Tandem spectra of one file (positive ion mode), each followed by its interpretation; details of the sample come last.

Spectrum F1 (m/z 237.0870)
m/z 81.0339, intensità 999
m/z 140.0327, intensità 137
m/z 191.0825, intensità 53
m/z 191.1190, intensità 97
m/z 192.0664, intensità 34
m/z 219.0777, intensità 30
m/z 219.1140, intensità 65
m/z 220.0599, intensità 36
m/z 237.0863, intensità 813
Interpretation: No annotation. Collision energy 30.

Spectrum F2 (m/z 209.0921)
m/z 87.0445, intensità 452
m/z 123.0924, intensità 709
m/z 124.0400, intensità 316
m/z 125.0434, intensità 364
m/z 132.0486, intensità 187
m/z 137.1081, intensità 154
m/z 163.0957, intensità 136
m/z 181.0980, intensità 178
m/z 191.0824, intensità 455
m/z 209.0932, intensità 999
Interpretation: The ion is C10H13N2O3+. (p = 0.91). Collision energy 30.
Peaks: 87.0445: C4H7O2+ | 123.0924: C7H11N2+ (loss of C3H2O3) | 124.0400: C6H6NO2+ (loss of C4H7NO) | 137.1081: C8H13N2+ (loss of C2O3) | 181.0980: C9H13N2O2+ (loss of CO) | 191.0824: C10H11N2O2+ (loss of H2O) | 209.0932: C10H13N2O3+ precursor

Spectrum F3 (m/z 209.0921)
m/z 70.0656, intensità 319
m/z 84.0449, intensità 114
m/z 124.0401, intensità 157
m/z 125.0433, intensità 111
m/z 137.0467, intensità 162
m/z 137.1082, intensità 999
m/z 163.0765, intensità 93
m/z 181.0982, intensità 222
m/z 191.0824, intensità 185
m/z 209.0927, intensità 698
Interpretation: The ion is C10H13N2O3+. (p = 0.92). Collision energy 30.
Peaks: 70.0656: C4H8N+ | 84.0449: C4H6NO+ | 124.0401: C6H6NO2+ (loss of C4H7NO) | 137.1082: C8H13N2+ (loss of C2O3) | 181.0982: C9H13N2O2+ (loss of CO) | 191.0824: C10H11N2O2+ (loss of H2O) | 209.0927: C10H13N2O3+ precursor

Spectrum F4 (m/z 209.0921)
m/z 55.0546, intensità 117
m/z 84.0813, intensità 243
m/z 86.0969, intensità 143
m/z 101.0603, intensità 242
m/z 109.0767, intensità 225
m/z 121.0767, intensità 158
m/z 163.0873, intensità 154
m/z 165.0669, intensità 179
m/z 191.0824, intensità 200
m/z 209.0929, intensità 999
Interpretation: Ion C10H13N2O3+, likely [M+H]+ of C10H12N2O3; structure open. (p = 0.75). Collision energy 30.
Peaks: 55.0546: C4H7+ | 84.0813: C5H10N+ | 101.0603: C5H9O2+ | 109.0767: C6H9N2+ | 121.0767: C7H9N2+ (loss of C3H4O3) | 163.0873: C9H11N2O+ (loss of CH2O2) | 165.0669: C8H9N2O2+ (loss of C2H4O) | 191.0824: C10H11N2O2+ (loss of H2O) | 209.0929: C10H13N2O3+ precursor

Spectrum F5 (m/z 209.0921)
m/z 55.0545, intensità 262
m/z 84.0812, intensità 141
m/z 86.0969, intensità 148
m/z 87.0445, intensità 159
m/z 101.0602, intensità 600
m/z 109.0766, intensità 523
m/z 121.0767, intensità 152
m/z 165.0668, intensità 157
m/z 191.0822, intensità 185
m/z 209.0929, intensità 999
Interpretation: Ion C10H13N2O3+, likely [M+H]+ of C10H12N2O3; structure open. (p = 0.82). Collision energy 30.
Peaks: 55.0545: C4H7+ | 84.0812: C5H10N+ | 87.0445: C4H7O2+ | 101.0602: C5H9O2+ | 109.0766: C6H9N2+ | 121.0767: C7H9N2+ (loss of C3H4O3) | 165.0668: C8H9N2O2+ (loss of C2H4O) | 191.0822: C10H11N2O2+ (loss of H2O) | 209.0929: C10H13N2O3+ precursor

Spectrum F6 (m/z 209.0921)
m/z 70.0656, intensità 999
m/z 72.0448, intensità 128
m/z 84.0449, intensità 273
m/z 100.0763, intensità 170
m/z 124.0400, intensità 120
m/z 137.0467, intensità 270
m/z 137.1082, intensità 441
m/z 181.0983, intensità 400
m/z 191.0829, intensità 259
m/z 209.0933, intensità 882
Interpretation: The ion is C10H13N2O3+. Class: Carboxylic acids and derivatives. (p = 0.92). Collision energy 30.
Peaks: 70.0656: C4H8N+ | 72.0448: C3H6NO+ | 84.0449: C4H6NO+ | 100.0763: C5H10NO+ | 124.0400: C6H6NO2+ (loss of C4H7NO) | 137.1082: C8H13N2+ (loss of C2O3) | 181.0983: C9H13N2O2+ (loss of CO) | 191.0829: C10H11N2O2+ (loss of H2O) | 209.0933: C10H13N2O3+ precursor

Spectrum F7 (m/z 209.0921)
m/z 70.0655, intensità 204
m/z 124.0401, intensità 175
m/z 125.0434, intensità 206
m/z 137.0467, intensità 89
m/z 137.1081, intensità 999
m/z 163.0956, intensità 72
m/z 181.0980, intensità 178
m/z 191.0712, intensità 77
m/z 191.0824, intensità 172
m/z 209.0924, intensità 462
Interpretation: The ion is C10H13N2O3+. (p = 0.91). Collision energy 30.
Peaks: 70.0655: C4H8N+ | 124.0401: C6H6NO2+ (loss of C4H7NO) | 137.1081: C8H13N2+ (loss of C2O3) | 181.0980: C9H13N2O2+ (loss of CO) | 191.0824: C10H11N2O2+ (loss of H2O) | 209.0924: C10H13N2O3+ precursor

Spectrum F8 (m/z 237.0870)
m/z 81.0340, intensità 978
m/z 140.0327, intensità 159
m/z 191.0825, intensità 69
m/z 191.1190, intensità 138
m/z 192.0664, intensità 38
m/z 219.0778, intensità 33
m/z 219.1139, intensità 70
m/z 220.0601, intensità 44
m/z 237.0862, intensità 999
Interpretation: No annotation. Collision energy 30.

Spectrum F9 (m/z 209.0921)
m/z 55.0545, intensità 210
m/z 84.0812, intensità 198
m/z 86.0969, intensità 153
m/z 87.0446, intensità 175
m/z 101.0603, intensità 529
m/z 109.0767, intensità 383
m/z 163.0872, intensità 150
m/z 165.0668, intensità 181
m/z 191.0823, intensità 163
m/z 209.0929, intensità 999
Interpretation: Ion C10H13N2O3+, likely [M+H]+ of C10H12N2O3; structure open. (p = 0.82). Collision energy 30.
Peaks: 55.0545: C4H7+ | 84.0812: C5H10N+ | 87.0446: C4H7O2+ | 101.0603: C5H9O2+ | 109.0767: C6H9N2+ | 163.0872: C9H11N2O+ (loss of CH2O2) | 165.0668: C8H9N2O2+ (loss of C2H4O) | 191.0823: C10H11N2O2+ (loss of H2O) | 209.0929: C10H13N2O3+ precursor

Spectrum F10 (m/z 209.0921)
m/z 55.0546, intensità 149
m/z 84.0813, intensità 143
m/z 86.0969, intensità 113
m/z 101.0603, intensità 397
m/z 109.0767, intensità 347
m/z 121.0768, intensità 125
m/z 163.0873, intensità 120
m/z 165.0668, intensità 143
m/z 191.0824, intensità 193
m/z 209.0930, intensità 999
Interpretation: Ion C10H13N2O3+, likely [M+H]+ of C10H12N2O3; structure open. (p = 0.82). Collision energy 30.
Peaks: 55.0546: C4H7+ | 84.0813: C5H10N+ | 101.0603: C5H9O2+ | 109.0767: C6H9N2+ | 121.0768: C7H9N2+ (loss of C3H4O3) | 163.0873: C9H11N2O+ (loss of CH2O2) | 165.0668: C8H9N2O2+ (loss of C2H4O) | 191.0824: C10H11N2O2+ (loss of H2O) | 209.0930: C10H13N2O3+ precursor

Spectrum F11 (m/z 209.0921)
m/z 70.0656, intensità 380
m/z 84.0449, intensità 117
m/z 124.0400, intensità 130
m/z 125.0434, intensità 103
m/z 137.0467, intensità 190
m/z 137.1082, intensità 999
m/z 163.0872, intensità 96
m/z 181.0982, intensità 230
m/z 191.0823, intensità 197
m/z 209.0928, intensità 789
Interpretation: The ion is C10H13N2O3+. (p = 0.92). Collision energy 30.
Peaks: 70.0656: C4H8N+ | 84.0449: C4H6NO+ | 124.0400: C6H6NO2+ (loss of C4H7NO) | 137.1082: C8H13N2+ (loss of C2O3) | 163.0872: C9H11N2O+ (loss of CH2O2) | 181.0982: C9H13N2O2+ (loss of CO) | 191.0823: C10H11N2O2+ (loss of H2O) | 209.0928: C10H13N2O3+ precursor

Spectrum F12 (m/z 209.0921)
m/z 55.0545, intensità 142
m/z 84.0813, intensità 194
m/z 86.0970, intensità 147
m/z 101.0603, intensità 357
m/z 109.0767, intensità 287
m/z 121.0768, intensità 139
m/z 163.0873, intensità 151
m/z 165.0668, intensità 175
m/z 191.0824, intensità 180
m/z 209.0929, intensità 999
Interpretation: Ion C10H13N2O3+, likely [M+H]+ of C10H12N2O3; structure open. (p = 0.74). Collision energy 30.
Peaks: 55.0545: C4H7+ | 84.0813: C5H10N+ | 101.0603: C5H9O2+ | 109.0767: C6H9N2+ | 121.0768: C7H9N2+ (loss of C3H4O3) | 163.0873: C9H11N2O+ (loss of CH2O2) | 165.0668: C8H9N2O2+ (loss of C2H4O) | 191.0824: C10H11N2O2+ (loss of H2O) | 209.0929: C10H13N2O3+ precursor

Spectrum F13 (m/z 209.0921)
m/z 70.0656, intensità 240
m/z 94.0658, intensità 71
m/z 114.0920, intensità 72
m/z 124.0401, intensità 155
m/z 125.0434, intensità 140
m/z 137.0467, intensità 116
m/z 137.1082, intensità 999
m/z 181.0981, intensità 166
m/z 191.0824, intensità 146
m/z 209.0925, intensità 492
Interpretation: The ion is C10H13N2O3+. (p = 0.91). Collision energy 30.
Peaks: 70.0656: C4H8N+ | 94.0658: C6H8N+ | 124.0401: C6H6NO2+ (loss of C4H7NO) | 137.1082: C8H13N2+ (loss of C2O3) | 181.0981: C9H13N2O2+ (loss of CO) | 191.0824: C10H11N2O2+ (loss of H2O) | 209.0925: C10H13N2O3+ precursor

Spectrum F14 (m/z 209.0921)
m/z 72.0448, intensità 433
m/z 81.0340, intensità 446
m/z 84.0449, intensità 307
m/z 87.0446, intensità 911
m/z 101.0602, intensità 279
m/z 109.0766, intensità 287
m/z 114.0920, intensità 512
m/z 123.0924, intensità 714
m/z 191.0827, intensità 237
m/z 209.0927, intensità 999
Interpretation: No confident match or formula. Collision energy 30.

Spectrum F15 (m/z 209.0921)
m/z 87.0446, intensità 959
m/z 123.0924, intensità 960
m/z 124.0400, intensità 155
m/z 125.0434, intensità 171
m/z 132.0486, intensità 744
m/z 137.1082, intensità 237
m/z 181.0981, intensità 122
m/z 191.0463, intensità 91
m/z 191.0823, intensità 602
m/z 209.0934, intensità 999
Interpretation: The ion is C10H13N2O3+. (p = 0.91). Collision energy 30.
Peaks: 87.0446: C4H7O2+ | 123.0924: C7H11N2+ (loss of C3H2O3) | 124.0400: C6H6NO2+ (loss of C4H7NO) | 137.1082: C8H13N2+ (loss of C2O3) | 181.0981: C9H13N2O2+ (loss of CO) | 191.0823: C10H11N2O2+ (loss of H2O) | 209.0934: C10H13N2O3+ precursor

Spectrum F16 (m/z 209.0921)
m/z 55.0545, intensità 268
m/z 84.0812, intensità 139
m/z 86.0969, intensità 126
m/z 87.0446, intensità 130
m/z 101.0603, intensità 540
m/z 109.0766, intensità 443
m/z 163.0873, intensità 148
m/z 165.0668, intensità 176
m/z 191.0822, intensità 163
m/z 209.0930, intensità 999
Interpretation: Ion C10H13N2O3+, likely [M+H]+ of C10H12N2O3; structure open. (p = 0.83). Collision energy 30.
Peaks: 55.0545: C4H7+ | 84.0812: C5H10N+ | 87.0446: C4H7O2+ | 101.0603: C5H9O2+ | 109.0766: C6H9N2+ | 163.0873: C9H11N2O+ (loss of CH2O2) | 165.0668: C8H9N2O2+ (loss of C2H4O) | 191.0822: C10H11N2O2+ (loss of H2O) | 209.0930: C10H13N2O3+ precursor

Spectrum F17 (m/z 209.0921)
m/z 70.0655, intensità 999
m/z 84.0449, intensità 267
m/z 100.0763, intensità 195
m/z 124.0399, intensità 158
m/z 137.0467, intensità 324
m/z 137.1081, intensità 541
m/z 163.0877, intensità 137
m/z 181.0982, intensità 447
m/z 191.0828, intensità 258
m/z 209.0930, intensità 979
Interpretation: The ion is C10H13N2O3+. (p = 0.92). Collision energy 30.
Peaks: 70.0655: C4H8N+ | 84.0449: C4H6NO+ | 100.0763: C5H10NO+ | 124.0399: C6H6NO2+ (loss of C4H7NO) | 137.1081: C8H13N2+ (loss of C2O3) | 163.0877: C9H11N2O+ (loss of CH2O2) | 181.0982: C9H13N2O2+ (loss of CO) | 191.0828: C10H11N2O2+ (loss of H2O) | 209.0930: C10H13N2O3+ precursor

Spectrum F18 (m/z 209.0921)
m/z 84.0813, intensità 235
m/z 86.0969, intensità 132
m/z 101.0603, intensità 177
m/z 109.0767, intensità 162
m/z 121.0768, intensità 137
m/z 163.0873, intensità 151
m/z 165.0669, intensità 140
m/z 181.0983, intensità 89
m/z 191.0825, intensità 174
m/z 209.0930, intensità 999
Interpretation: Ion C10H13N2O3+, likely [M+H]+ of C10H12N2O3; structure open. (p = 0.74). Collision energy 30.
Peaks: 84.0813: C5H10N+ | 101.0603: C5H9O2+ | 109.0767: C6H9N2+ | 121.0768: C7H9N2+ (loss of C3H4O3) | 163.0873: C9H11N2O+ (loss of CH2O2) | 165.0669: C8H9N2O2+ (loss of C2H4O) | 181.0983: C9H13N2O2+ (loss of CO) | 191.0825: C10H11N2O2+ (loss of H2O) | 209.0930: C10H13N2O3+ precursor

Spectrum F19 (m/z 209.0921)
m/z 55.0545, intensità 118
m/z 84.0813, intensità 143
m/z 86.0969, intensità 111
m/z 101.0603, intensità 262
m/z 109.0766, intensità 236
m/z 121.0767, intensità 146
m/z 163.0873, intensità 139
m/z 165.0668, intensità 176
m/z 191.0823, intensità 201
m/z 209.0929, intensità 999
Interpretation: Ion C10H13N2O3+, likely [M+H]+ of C10H12N2O3; structure open. (p = 0.72). Collision energy 30.
Peaks: 55.0545: C4H7+ | 84.0813: C5H10N+ | 101.0603: C5H9O2+ | 109.0766: C6H9N2+ | 121.0767: C7H9N2+ (loss of C3H4O3) | 163.0873: C9H11N2O+ (loss of CH2O2) | 165.0668: C8H9N2O2+ (loss of C2H4O) | 191.0823: C10H11N2O2+ (loss of H2O) | 209.0929: C10H13N2O3+ precursor

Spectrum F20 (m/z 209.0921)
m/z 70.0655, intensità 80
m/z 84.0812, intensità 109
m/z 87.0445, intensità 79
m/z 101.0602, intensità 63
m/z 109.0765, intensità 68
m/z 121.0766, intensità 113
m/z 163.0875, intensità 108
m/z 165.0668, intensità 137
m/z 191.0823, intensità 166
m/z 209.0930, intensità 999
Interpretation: The ion is C10H13N2O3+. (p = 0.91). Collision energy 30.
Peaks: 70.0655: C4H8N+ | 84.0812: C5H10N+ | 87.0445: C4H7O2+ | 101.0602: C5H9O2+ | 109.0765: C6H9N2+ | 121.0766: C7H9N2+ (loss of C3H4O3) | 163.0875: C9H11N2O+ (loss of CH2O2) | 165.0668: C8H9N2O2+ (loss of C2H4O) | 191.0823: C10H11N2O2+ (loss of H2O) | 209.0930: C10H13N2O3+ precursor

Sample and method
Acquired on: Thermo Orbitrap Exploris 480
Clinical group: ME/CFS patient
Extract: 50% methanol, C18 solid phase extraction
Material: feces
This injection: sample source: Fecal sample; chromatography: Reversed phase; CORTECS UPLC T3 (50 x 2.1mm, 1.6um); condition: MECFS
Data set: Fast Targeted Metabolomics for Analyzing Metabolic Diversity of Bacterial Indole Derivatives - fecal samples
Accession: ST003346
